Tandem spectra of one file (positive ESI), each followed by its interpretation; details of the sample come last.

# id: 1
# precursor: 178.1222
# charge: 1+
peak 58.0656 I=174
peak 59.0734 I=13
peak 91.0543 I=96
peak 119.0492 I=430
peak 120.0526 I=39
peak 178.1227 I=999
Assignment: Ion formula C11H16NO+; adduct and structure open. Confidence 1.00. RT 3.9 min.
Annotated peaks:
  58.0656: C3H8N+ (loss of C8H8O)
  91.0543: C7H7+ (loss of C4H9NO)
  119.0492: C8H7O+ (loss of C3H9N)
  178.1227: precursor
Ranked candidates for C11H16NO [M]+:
  (3-formylphenyl)methyl-trimethylazanium, C[N+](C)(C)Cc1cccc(C=O)c1, p=0.34
  (2-formylphenyl)methyl-trimethylazanium, C[N+](C)(C)Cc1ccccc1C=O, p=0.27
  trimethyl(phenacyl)azanium, C[N+](C)(C)CC(=O)c1ccccc1, p=0.16
  (4-formylphenyl)methyl-trimethylazanium, C[N+](C)(C)Cc1ccc(C=O)cc1, p=0.04
  other, p=0.19

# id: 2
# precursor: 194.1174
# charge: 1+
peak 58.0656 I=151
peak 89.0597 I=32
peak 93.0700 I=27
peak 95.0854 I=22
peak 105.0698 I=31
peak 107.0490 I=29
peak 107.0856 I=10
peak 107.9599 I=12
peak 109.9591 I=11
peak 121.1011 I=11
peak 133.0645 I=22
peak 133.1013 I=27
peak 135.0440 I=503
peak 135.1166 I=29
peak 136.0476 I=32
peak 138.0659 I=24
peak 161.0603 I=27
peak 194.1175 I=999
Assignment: Ion formula C11H16NO2+; adduct and structure open. Confidence 1.00. RT 3.9 min.
Annotated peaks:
  58.0656: C3H8N+ (loss of C8H8O2)
  93.0700: C7H9+ (loss of C4H7NO2)
  95.0854: C7H11+ (loss of C4H5NO2)
  105.0698: C8H9+ (loss of C3H7NO2)
  107.0490: C7H7O+ (loss of C4H9NO)
  133.0645: C9H9O+ (loss of C2H7NO)
  133.1013: C10H13+ (loss of CH3NO2)
  135.0440: C8H7O2+ (loss of C3H9N)
  135.1166: C10H15+ (loss of CHNO2)
  194.1175: precursor
Ranked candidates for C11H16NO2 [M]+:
  (4-carboxyphenyl)methyl-trimethylazanium, C[N+](C)(C)Cc1ccc(C(=O)O)cc1, p=0.15
  other, p=0.85

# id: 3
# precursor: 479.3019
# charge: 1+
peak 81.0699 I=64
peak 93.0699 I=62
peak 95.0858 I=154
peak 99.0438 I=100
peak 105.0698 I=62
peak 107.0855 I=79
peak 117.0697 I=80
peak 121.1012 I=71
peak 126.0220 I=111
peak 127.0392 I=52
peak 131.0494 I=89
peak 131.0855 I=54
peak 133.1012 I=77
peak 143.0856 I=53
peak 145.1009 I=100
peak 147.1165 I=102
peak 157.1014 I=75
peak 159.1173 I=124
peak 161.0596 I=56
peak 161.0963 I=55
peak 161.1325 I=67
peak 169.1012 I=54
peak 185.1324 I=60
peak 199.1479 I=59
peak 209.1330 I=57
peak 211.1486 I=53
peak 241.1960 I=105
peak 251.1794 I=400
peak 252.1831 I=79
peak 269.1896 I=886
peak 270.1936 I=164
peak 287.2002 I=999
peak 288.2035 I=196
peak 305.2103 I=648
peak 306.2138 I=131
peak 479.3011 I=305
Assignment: Ion C27H43O7+, likely [M+H]+ of C27H42O7; structure open. Confidence 0.99. RT 4.0 min.
Annotated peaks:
  81.0699: C6H9+
  93.0699: C7H9+
  95.0858: C7H11+
  99.0438: C5H7O2+
  105.0698: C8H9+
  107.0855: C8H11+
  117.0697: C9H9+
  121.1012: C9H13+
  127.0392: C6H7O3+
  131.0494: C9H7O+
  131.0855: C10H11+
  133.1012: C10H13+
  143.0856: C11H11+
  145.1009: C11H13+
  147.1165: C11H15+
  157.1014: C12H13+
  159.1173: C12H15+
  161.0596: C10H9O2+
  161.0963: C11H13O+
  161.1325: C12H17+
  169.1012: C13H13+
  185.1324: C14H17+
  199.1479: C15H19+
  209.1330: C16H17+
  211.1486: C16H19+
  241.1960: C18H25+
  251.1794: C19H23+
  269.1896: C19H25O+
  287.2002: C19H27O2+ (loss of C8H16O5)
  305.2103: C19H29O3+ (loss of C8H14O4)
  479.3011: precursor

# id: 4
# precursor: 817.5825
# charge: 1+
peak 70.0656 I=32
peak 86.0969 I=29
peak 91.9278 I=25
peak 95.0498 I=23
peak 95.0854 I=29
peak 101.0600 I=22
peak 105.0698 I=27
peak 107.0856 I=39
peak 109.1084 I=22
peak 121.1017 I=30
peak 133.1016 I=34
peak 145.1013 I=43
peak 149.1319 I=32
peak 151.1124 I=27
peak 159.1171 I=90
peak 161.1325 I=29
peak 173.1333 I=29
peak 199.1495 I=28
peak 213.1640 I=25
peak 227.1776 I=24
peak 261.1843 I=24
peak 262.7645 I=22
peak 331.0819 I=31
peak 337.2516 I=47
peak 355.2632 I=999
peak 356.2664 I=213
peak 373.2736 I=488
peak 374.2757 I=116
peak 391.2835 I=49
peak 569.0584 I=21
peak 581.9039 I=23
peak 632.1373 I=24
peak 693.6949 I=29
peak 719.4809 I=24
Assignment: Ion formula C48H81O10+; adduct and structure open. Confidence 1.00. RT 4.1 min.
Annotated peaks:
  145.1013: C11H13+
  159.1171: C12H15+
  337.2516: C24H33O+
  355.2632: C24H35O2+
  373.2736: C24H37O3+
  391.2835: C24H39O4+
Ranked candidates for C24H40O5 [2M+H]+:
  cholic acid, CC(CCC(=O)O)C1CCC2C3C(O)CC4CC(O)CCC4(C)C3CC(O)C12C, p=0.30
  other, p=0.70

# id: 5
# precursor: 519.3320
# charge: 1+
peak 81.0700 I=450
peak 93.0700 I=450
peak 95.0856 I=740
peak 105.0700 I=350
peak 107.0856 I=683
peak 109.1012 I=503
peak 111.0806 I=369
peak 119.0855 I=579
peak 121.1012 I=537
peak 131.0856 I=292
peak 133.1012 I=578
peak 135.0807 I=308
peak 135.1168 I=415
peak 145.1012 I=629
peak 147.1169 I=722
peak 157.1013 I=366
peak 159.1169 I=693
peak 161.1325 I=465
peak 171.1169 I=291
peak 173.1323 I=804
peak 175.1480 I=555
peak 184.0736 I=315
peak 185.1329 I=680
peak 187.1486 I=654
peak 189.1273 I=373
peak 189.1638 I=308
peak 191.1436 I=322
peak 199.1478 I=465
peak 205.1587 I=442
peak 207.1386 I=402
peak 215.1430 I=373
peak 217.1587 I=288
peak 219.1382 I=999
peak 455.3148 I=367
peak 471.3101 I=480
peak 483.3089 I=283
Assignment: Formula C30H46O7 ([M+H]+), rings plus double bonds: 8. No structure assigned. RT 4.1 min.
Annotated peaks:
  81.0700: C6H9+
  93.0700: C7H9+
  95.0856: C7H11+
  105.0700: C8H9+
  107.0856: C8H11+
  109.1012: C8H13+
  111.0806: C7H11O+
  119.0855: C9H11+
  121.1012: C9H13+
  131.0856: C10H11+
  133.1012: C10H13+
  135.0807: C9H11O+
  135.1168: C10H15+
  145.1012: C11H13+
  147.1169: C11H15+
  157.1013: C12H13+
  159.1169: C12H15+
  161.1325: C12H17+
  171.1169: C13H15+
  173.1323: C13H17+
  175.1480: C13H19+
  184.0736: C9H12O4+•
  185.1329: C14H17+
  187.1486: C14H19+
  189.1273: C13H17O+
  189.1638: C14H21+
  191.1436: C13H19O+
  199.1478: C15H19+
  205.1587: C14H21O+
  207.1386: C13H19O2+
  215.1430: C15H19O+
  217.1587: C15H21O+
  219.1382: C14H19O2+
  455.3148: C29H43O4+ (loss of CH2O2 + H2O)
  471.3101: C29H43O5+ (loss of CH4O2)
  483.3089: C30H43O5+ (loss of 2 H2O)

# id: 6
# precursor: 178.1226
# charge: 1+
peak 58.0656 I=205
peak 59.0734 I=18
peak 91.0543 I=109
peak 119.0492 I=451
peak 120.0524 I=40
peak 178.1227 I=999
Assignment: Ion formula C11H16NO+; adduct and structure open. Class: Benzene and substituted derivatives. Confidence 1.00. RT 4.1 min.
Annotated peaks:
  58.0656: C3H8N+ (loss of C8H8O)
  91.0543: C7H7+ (loss of C4H9NO)
  119.0492: C8H7O+ (loss of C3H9N)
  178.1227: precursor
Ranked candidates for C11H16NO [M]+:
  (3-formylphenyl)methyl-trimethylazanium, C[N+](C)(C)Cc1cccc(C=O)c1, p=0.34
  (2-formylphenyl)methyl-trimethylazanium, C[N+](C)(C)Cc1ccccc1C=O, p=0.27
  trimethyl(phenacyl)azanium, C[N+](C)(C)CC(=O)c1ccccc1, p=0.16
  (4-formylphenyl)methyl-trimethylazanium, C[N+](C)(C)Cc1ccc(C=O)cc1, p=0.04
  other, p=0.19

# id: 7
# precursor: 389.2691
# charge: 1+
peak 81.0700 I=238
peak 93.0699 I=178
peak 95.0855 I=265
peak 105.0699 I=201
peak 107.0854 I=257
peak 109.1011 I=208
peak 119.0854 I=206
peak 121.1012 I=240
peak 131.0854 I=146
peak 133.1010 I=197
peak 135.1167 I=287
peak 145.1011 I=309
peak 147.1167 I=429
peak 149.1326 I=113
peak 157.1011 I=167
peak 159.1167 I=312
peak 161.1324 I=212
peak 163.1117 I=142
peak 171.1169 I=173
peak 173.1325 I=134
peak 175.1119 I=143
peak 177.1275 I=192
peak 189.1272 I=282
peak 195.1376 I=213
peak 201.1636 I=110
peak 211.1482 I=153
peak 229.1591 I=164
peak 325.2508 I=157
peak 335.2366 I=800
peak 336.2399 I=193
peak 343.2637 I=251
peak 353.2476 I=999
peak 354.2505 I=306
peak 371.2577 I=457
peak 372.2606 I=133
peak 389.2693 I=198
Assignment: Ion formula C24H37O4+; adduct and structure open. Confidence 1.00. RT 4.2 min.
Annotated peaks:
  81.0700: C6H9+
  93.0699: C7H9+
  95.0855: C7H11+
  105.0699: C8H9+
  107.0854: C8H11+
  109.1011: C8H13+
  119.0854: C9H11+
  121.1012: C9H13+
  131.0854: C10H11+
  133.1010: C10H13+
  135.1167: C10H15+
  145.1011: C11H13+
  147.1167: C11H15+
  149.1326: C11H17+
  157.1011: C12H13+
  159.1167: C12H15+
  161.1324: C12H17+
  163.1117: C11H15O+
  171.1169: C13H15+
  173.1325: C13H17+
  175.1119: C12H15O+
  177.1275: C12H17O+
  189.1272: C13H17O+
  195.1376: C12H19O2+ (loss of C12H18O2)
  201.1636: C15H21+ (loss of C9H16O4)
  211.1482: C16H19+ (loss of C8H18O4)
  229.1591: C16H21O+ (loss of C8H16O3)
  325.2508: C23H33O+ (loss of CH2O2 + H2O)
  335.2366: C24H31O+ (loss of 3 H2O)
  343.2637: C23H35O2+ (loss of CH2O2)
  353.2476: C24H33O2+ (loss of 2 H2O)
  371.2577: C24H35O3+ (loss of H2O)
  389.2693: precursor

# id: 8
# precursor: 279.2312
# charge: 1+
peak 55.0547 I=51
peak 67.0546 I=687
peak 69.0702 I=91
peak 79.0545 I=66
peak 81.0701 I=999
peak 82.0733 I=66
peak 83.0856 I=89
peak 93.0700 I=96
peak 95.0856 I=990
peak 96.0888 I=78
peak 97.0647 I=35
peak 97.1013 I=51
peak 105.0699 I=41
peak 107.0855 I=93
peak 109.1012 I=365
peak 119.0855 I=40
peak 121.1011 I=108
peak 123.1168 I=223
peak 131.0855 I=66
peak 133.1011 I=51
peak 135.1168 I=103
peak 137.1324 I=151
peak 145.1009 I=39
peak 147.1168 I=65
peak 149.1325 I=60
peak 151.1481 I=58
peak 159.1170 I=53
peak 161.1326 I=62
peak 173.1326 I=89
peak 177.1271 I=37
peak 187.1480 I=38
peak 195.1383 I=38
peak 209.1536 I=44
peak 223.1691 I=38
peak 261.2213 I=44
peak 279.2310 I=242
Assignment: Ion formula C18H31O2+; adduct and structure open. Class: Fatty Acyls. Confidence 1.00. RT 4.2 min.
Annotated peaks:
  55.0547: C4H7+
  67.0546: C5H7+
  69.0702: C5H9+
  79.0545: C6H7+
  81.0701: C6H9+ (loss of C12H22O2)
  83.0856: C6H11+ (loss of C12H20O2)
  93.0700: C7H9+ (loss of C11H22O2)
  95.0856: C7H11+ (loss of C11H20O2)
  97.1013: C7H13+ (loss of C11H18O2)
  105.0699: C8H9+ (loss of C10H22O2)
  107.0855: C8H11+ (loss of C10H20O2)
  109.1012: C8H13+ (loss of C10H18O2)
  119.0855: C9H11+ (loss of C9H20O2)
  121.1011: C9H13+ (loss of C9H18O2)
  123.1168: C9H15+ (loss of C9H16O2)
  131.0855: C10H11+ (loss of C8H20O2)
  133.1011: C10H13+ (loss of C8H18O2)
  135.1168: C10H15+ (loss of C8H16O2)
  137.1324: C10H17+ (loss of C8H14O2)
  147.1168: C11H15+ (loss of C7H16O2)
  149.1325: C11H17+ (loss of C7H14O2)
  151.1481: C11H19+ (loss of C7H12O2)
  161.1326: C12H17+ (loss of C6H14O2)
  209.1536: C13H21O2+ (loss of C5H10)
  261.2213: C18H29O+ (loss of H2O)
  279.2310: precursor

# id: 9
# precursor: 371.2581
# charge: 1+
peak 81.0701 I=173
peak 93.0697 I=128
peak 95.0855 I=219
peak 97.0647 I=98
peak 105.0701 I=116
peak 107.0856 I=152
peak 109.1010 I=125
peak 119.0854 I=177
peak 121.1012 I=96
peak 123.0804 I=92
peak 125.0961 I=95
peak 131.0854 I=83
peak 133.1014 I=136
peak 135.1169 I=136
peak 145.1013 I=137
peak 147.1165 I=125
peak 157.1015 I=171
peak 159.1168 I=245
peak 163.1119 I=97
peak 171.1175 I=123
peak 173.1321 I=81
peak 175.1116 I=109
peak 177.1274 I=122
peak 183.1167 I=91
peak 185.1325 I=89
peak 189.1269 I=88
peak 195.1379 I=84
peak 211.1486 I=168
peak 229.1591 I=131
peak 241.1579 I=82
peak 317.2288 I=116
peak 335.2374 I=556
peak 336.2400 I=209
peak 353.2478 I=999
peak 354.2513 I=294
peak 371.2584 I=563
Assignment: Ion formula C24H35O3+; adduct and structure open. Confidence 1.00. RT 4.2 min.
Annotated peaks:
  81.0701: C6H9+
  93.0697: C7H9+
  95.0855: C7H11+
  97.0647: C6H9O+
  105.0701: C8H9+
  107.0856: C8H11+
  109.1010: C8H13+
  119.0854: C9H11+
  121.1012: C9H13+
  123.0804: C8H11O+
  125.0961: C8H13O+
  131.0854: C10H11+
  133.1014: C10H13+
  135.1169: C10H15+
  145.1013: C11H13+
  147.1165: C11H15+
  157.1015: C12H13+
  159.1168: C12H15+
  163.1119: C11H15O+
  171.1175: C13H15+
  173.1321: C13H17+ (loss of C11H18O3)
  175.1116: C12H15O+ (loss of C12H20O2)
  177.1274: C12H17O+ (loss of C12H18O2)
  183.1167: C14H15+ (loss of C10H20O3)
  185.1325: C14H17+ (loss of C10H18O3)
  189.1269: C13H17O+ (loss of C11H18O2)
  195.1379: C12H19O2+ (loss of C12H16O)
  211.1486: C16H19+ (loss of C8H16O3)
  229.1591: C16H21O+ (loss of C8H14O2)
  241.1579: C17H21O+ (loss of C7H14O2)
  317.2288: C24H29+ (loss of 3 H2O)
  335.2374: C24H31O+ (loss of 2 H2O)
  353.2478: C24H33O2+ (loss of H2O)
  371.2584: precursor

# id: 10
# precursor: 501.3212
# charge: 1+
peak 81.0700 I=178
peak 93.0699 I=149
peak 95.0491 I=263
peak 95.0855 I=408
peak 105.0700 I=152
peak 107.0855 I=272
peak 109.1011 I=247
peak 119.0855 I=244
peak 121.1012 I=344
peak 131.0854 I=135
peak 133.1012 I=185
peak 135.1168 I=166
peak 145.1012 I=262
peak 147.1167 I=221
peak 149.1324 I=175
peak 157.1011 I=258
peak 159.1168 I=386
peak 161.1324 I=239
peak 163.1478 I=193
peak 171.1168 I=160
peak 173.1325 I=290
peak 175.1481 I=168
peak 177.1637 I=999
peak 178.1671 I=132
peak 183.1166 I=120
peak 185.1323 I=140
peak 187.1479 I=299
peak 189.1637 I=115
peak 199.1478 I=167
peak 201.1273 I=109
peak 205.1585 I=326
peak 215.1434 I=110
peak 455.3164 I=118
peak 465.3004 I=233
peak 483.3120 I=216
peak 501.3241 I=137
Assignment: Ion formula C30H45O6+; adduct and structure open. Class: Prenol lipids. Confidence 1.00. RT 4.2 min.
Annotated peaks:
  81.0700: C6H9+
  93.0699: C7H9+
  95.0491: C6H7O+
  95.0855: C7H11+
  105.0700: C8H9+
  107.0855: C8H11+
  109.1011: C8H13+
  119.0855: C9H11+
  121.1012: C9H13+
  131.0854: C10H11+
  133.1012: C10H13+
  135.1168: C10H15+
  145.1012: C11H13+
  147.1167: C11H15+
  149.1324: C11H17+
  157.1011: C12H13+
  159.1168: C12H15+
  161.1324: C12H17+
  163.1478: C12H19+
  171.1168: C13H15+
  173.1325: C13H17+
  175.1481: C13H19+
  177.1637: C13H21+
  183.1166: C14H15+
  185.1323: C14H17+
  187.1479: C14H19+
  189.1637: C14H21+
  199.1478: C15H19+
  201.1273: C14H17O+
  205.1585: C14H21O+
  215.1434: C15H19O+
  455.3164: C29H43O4+ (loss of CH2O2)
  465.3004: C30H41O4+ (loss of 2 H2O)
  483.3120: C30H43O5+ (loss of H2O)
  501.3241: precursor

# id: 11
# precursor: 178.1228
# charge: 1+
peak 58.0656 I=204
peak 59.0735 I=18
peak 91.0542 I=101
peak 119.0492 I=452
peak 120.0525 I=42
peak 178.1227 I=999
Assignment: Ion formula C11H16NO+; adduct and structure open. Confidence 1.00. RT 4.3 min.
Annotated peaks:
  58.0656: C3H8N+ (loss of C8H8O)
  91.0542: C7H7+ (loss of C4H9NO)
  119.0492: C8H7O+ (loss of C3H9N)
  178.1227: precursor
Ranked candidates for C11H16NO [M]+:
  (3-formylphenyl)methyl-trimethylazanium, C[N+](C)(C)Cc1cccc(C=O)c1, p=0.34
  (2-formylphenyl)methyl-trimethylazanium, C[N+](C)(C)Cc1ccccc1C=O, p=0.27
  trimethyl(phenacyl)azanium, C[N+](C)(C)CC(=O)c1ccccc1, p=0.16
  (4-formylphenyl)methyl-trimethylazanium, C[N+](C)(C)Cc1ccc(C=O)cc1, p=0.04
  other, p=0.19

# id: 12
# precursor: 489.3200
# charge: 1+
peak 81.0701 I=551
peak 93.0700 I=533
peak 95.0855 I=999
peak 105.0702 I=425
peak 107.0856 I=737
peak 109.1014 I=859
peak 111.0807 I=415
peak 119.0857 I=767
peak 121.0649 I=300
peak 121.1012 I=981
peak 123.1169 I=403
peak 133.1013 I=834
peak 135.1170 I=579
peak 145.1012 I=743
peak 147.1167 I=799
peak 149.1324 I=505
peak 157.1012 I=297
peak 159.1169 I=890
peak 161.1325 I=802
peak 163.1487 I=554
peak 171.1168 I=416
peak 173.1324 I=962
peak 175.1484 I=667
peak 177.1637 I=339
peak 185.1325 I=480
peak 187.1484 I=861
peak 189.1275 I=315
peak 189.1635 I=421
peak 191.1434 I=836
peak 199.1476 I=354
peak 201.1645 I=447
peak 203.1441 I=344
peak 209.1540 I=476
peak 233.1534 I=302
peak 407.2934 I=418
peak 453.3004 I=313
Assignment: Ion formula C29H45O6+; adduct and structure open. This ion alone may not settle the call. Confidence 0.96. RT 4.3 min.
Annotated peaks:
  81.0701: C6H9+
  93.0700: C7H9+
  95.0855: C7H11+
  105.0702: C8H9+
  107.0856: C8H11+
  109.1014: C8H13+
  111.0807: C7H11O+
  119.0857: C9H11+
  121.0649: C8H9O+
  121.1012: C9H13+
  123.1169: C9H15+
  133.1013: C10H13+
  135.1170: C10H15+
  145.1012: C11H13+
  147.1167: C11H15+
  149.1324: C11H17+
  157.1012: C12H13+
  159.1169: C12H15+
  161.1325: C12H17+
  163.1487: C12H19+
  171.1168: C13H15+
  173.1324: C13H17+
  175.1484: C13H19+
  177.1637: C13H21+
  185.1325: C14H17+
  187.1484: C14H19+
  189.1275: C13H17O+
  189.1635: C14H21+
  191.1434: C13H19O+
  199.1476: C15H19+
  201.1645: C15H21+
  203.1441: C14H19O+
  209.1540: C13H21O2+
  233.1534: C15H21O2+
  407.2934: C28H39O2+ (loss of CH6O4)
  453.3004: C29H41O4+ (loss of 2 H2O)

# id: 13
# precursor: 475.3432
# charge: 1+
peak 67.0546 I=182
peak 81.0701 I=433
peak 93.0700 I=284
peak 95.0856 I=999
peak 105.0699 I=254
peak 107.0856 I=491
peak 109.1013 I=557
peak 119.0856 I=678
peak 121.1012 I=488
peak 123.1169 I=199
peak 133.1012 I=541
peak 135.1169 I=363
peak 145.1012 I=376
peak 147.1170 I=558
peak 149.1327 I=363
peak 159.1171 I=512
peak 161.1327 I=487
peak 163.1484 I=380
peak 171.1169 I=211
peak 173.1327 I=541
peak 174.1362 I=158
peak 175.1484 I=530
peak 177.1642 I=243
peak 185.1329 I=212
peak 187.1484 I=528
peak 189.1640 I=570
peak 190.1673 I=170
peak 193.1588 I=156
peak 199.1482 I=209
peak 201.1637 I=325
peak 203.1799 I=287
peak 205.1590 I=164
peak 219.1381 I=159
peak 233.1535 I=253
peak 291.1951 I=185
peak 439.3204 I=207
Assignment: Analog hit: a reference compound | CC(C(O)C=CC(C)(C)O)C1CCC2(C)C3C(=O)C=C4C(CCC(O)C4(C)C)C3(C)CCC12C | [M+H]+ | delta +1.9793 | +O -CH2. Likely C29H46O5, observed as [M+H]+. The formula is firmer than the structure. RT 4.3 min.
Annotated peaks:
  67.0546: C5H7+
  81.0701: C6H9+
  93.0700: C7H9+
  95.0856: C7H11+
  105.0699: C8H9+
  107.0856: C8H11+
  109.1013: C8H13+
  119.0856: C9H11+
  121.1012: C9H13+
  123.1169: C9H15+
  133.1012: C10H13+
  135.1169: C10H15+
  145.1012: C11H13+
  147.1170: C11H15+
  149.1327: C11H17+
  159.1171: C12H15+
  161.1327: C12H17+
  163.1484: C12H19+
  173.1327: C13H17+
  175.1484: C13H19+
  185.1329: C14H17+
  187.1484: C14H19+
  189.1640: C14H21+
  193.1588: C13H21O+
  199.1482: C15H19+
  201.1637: C15H21+
  205.1590: C14H21O+
  219.1381: C14H19O2+

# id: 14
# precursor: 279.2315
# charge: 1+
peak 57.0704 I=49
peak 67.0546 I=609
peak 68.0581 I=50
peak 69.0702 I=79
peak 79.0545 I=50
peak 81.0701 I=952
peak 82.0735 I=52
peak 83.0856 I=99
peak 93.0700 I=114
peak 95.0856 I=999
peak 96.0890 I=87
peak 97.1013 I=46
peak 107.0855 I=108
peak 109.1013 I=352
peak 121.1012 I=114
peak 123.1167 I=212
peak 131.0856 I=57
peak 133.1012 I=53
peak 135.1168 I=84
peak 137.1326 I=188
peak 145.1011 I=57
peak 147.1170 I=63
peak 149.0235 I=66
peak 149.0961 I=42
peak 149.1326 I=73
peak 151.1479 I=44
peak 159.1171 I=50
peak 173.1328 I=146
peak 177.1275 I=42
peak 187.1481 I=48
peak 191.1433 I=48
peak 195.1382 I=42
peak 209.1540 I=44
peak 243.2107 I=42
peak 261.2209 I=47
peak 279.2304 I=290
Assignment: Ion formula C18H31O2+; adduct and structure open. Confidence 1.00. RT 4.4 min.
Annotated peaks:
  57.0704: C4H9+
  67.0546: C5H7+
  69.0702: C5H9+
  79.0545: C6H7+
  81.0701: C6H9+ (loss of C12H22O2)
  83.0856: C6H11+ (loss of C12H20O2)
  93.0700: C7H9+ (loss of C11H22O2)
  95.0856: C7H11+ (loss of C11H20O2)
  97.1013: C7H13+ (loss of C11H18O2)
  107.0855: C8H11+ (loss of C10H20O2)
  109.1013: C8H13+ (loss of C10H18O2)
  121.1012: C9H13+ (loss of C9H18O2)
  123.1167: C9H15+ (loss of C9H16O2)
  131.0856: C10H11+ (loss of C8H20O2)
  133.1012: C10H13+ (loss of C8H18O2)
  135.1168: C10H15+ (loss of C8H16O2)
  137.1326: C10H17+ (loss of C8H14O2)
  145.1011: C11H13+ (loss of C7H18O2)
  147.1170: C11H15+ (loss of C7H16O2)
  149.0961: C10H13O+ (loss of C8H18O)
  149.1326: C11H17+ (loss of C7H14O2)
  151.1479: C11H19+ (loss of C7H12O2)
  177.1275: C12H17O+ (loss of C6H14O)
  191.1433: C13H19O+ (loss of C5H12O)
  195.1382: C12H19O2+ (loss of C6H12)
  209.1540: C13H21O2+ (loss of C5H10)
  243.2107: C18H27+ (loss of 2 H2O)
  261.2209: C18H29O+ (loss of H2O)
  279.2304: precursor

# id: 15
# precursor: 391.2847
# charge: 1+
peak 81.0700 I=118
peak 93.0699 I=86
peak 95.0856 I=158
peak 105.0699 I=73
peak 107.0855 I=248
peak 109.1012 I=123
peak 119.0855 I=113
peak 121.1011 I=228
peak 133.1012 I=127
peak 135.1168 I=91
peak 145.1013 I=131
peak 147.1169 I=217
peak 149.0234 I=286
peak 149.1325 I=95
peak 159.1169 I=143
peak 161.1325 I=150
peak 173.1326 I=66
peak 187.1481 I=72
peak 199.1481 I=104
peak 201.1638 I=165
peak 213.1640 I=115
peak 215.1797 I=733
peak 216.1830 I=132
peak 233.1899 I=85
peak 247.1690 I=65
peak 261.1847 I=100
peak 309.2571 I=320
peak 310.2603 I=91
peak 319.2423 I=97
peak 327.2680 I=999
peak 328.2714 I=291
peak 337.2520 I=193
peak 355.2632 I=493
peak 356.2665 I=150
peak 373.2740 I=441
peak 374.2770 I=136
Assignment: [M+H]+ of 12-Ketolithocholic acid (C24H38O4); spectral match. CC(CCC(=O)O)C1CCC2C3CCC4CC(O)CCC4(C)C3CC(=O)C12C. RT 4.4 min.
Annotated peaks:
  95.0856: C7H11+
  105.0699: C8H9+
  107.0855: C8H11+
  109.1012: C8H13+
  119.0855: C9H11+
  121.1011: C9H13+
  133.1012: C10H13+
  135.1168: C10H15+
  145.1013: C11H13+
  147.1169: C11H15+
  149.1325: C11H17+
  159.1169: C12H15+
  161.1325: C12H17+
  173.1326: C13H17+
  187.1481: C14H19+
  199.1481: C15H19+ (loss of C9H20O4)
  201.1638: C15H21+ (loss of C9H18O4)
  213.1640: C16H21+ (loss of C8H18O4)
  215.1797: C16H23+ (loss of C8H16O4)
  247.1690: C16H23O2+ (loss of C8H16O2)
  261.1847: C17H25O2+ (loss of C7H14O2)
  309.2571: C23H33+ (loss of CH6O4)
  319.2423: C24H31+ (loss of H8O4)
  327.2680: C23H35O+ (loss of CH2O2 + H2O)
  337.2520: C24H33O+ (loss of 3 H2O)
  355.2632: C24H35O2+ (loss of 2 H2O)
  373.2740: C24H37O3+ (loss of H2O)

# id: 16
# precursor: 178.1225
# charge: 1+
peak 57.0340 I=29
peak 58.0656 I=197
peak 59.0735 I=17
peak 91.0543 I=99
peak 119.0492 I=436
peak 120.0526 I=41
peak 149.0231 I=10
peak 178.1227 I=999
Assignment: Ion formula C11H16NO+; adduct and structure open. Confidence 1.00. RT 4.4 min.
Annotated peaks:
  57.0340: C3H5O+ (loss of C8H11N)
  58.0656: C3H8N+ (loss of C8H8O)
  91.0543: C7H7+ (loss of C4H9NO)
  119.0492: C8H7O+ (loss of C3H9N)
  178.1227: precursor
Ranked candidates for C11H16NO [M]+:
  (3-formylphenyl)methyl-trimethylazanium, C[N+](C)(C)Cc1cccc(C=O)c1, p=0.34
  (2-formylphenyl)methyl-trimethylazanium, C[N+](C)(C)Cc1ccccc1C=O, p=0.27
  trimethyl(phenacyl)azanium, C[N+](C)(C)CC(=O)c1ccccc1, p=0.16
  (4-formylphenyl)methyl-trimethylazanium, C[N+](C)(C)Cc1ccc(C=O)cc1, p=0.04
  other, p=0.19

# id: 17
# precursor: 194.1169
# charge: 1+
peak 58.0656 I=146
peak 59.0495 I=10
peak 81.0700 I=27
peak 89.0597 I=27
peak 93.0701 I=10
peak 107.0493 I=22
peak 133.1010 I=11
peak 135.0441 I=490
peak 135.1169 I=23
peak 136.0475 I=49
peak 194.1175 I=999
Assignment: Ion formula C11H16NO2+; adduct and structure open. Confidence 1.00. RT 4.5 min.
Annotated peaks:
  58.0656: C3H8N+ (loss of C8H8O2)
  81.0700: C6H9+ (loss of C5H7NO2)
  107.0493: C7H7O+ (loss of C4H9NO)
  135.0441: C8H7O2+ (loss of C3H9N)
  135.1169: C10H15+ (loss of CHNO2)
  194.1175: precursor
Ranked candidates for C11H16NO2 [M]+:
  (4-carboxyphenyl)methyl-trimethylazanium, C[N+](C)(C)Cc1ccc(C(=O)O)cc1, p=0.15
  other, p=0.85

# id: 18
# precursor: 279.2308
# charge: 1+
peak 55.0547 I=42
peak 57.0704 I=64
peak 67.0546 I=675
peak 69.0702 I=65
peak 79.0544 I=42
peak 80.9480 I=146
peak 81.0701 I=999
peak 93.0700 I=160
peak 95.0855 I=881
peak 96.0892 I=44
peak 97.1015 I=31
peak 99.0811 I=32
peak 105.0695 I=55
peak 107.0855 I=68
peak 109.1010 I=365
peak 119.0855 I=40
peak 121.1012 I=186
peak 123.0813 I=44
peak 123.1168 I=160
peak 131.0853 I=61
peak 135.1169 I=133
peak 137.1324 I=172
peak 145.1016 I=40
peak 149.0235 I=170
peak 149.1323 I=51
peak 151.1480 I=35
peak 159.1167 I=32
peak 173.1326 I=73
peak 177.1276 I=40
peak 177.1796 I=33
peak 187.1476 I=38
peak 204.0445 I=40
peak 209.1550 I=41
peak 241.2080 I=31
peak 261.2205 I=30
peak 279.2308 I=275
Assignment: Ion formula C18H31O2+; adduct and structure open. Confidence 1.00. RT 4.6 min.
Annotated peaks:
  55.0547: C4H7+
  57.0704: C4H9+
  67.0546: C5H7+
  69.0702: C5H9+
  79.0544: C6H7+
  81.0701: C6H9+ (loss of C12H22O2)
  93.0700: C7H9+ (loss of C11H22O2)
  95.0855: C7H11+ (loss of C11H20O2)
  105.0695: C8H9+ (loss of C10H22O2)
  107.0855: C8H11+ (loss of C10H20O2)
  109.1010: C8H13+ (loss of C10H18O2)
  121.1012: C9H13+ (loss of C9H18O2)
  123.0813: C8H11O+ (loss of C10H20O)
  123.1168: C9H15+ (loss of C9H16O2)
  131.0853: C10H11+ (loss of C8H20O2)
  135.1169: C10H15+ (loss of C8H16O2)
  137.1324: C10H17+ (loss of C8H14O2)
  145.1016: C11H13+ (loss of C7H18O2)
  149.1323: C11H17+ (loss of C7H14O2)
  209.1550: C13H21O2+ (loss of C5H10)
  279.2308: precursor

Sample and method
Organism or sample type: Mus musculus
Instrument: Q Exactive
Study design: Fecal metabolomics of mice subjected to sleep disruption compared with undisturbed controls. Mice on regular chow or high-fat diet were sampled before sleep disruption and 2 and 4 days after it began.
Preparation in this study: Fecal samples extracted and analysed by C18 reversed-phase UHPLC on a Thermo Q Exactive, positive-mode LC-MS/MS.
This injection: medium: regular chow diet; material: feces; strain: C57BL/6N; treatment: control (no sleep disruption); latitude and longitude as deposited: 42.06 N, 87.67 W; time: day 2 of sleep disruption; method: C18 RP UHPLC, Q Exactive, positive mode
Data set: ONR MouseStudy
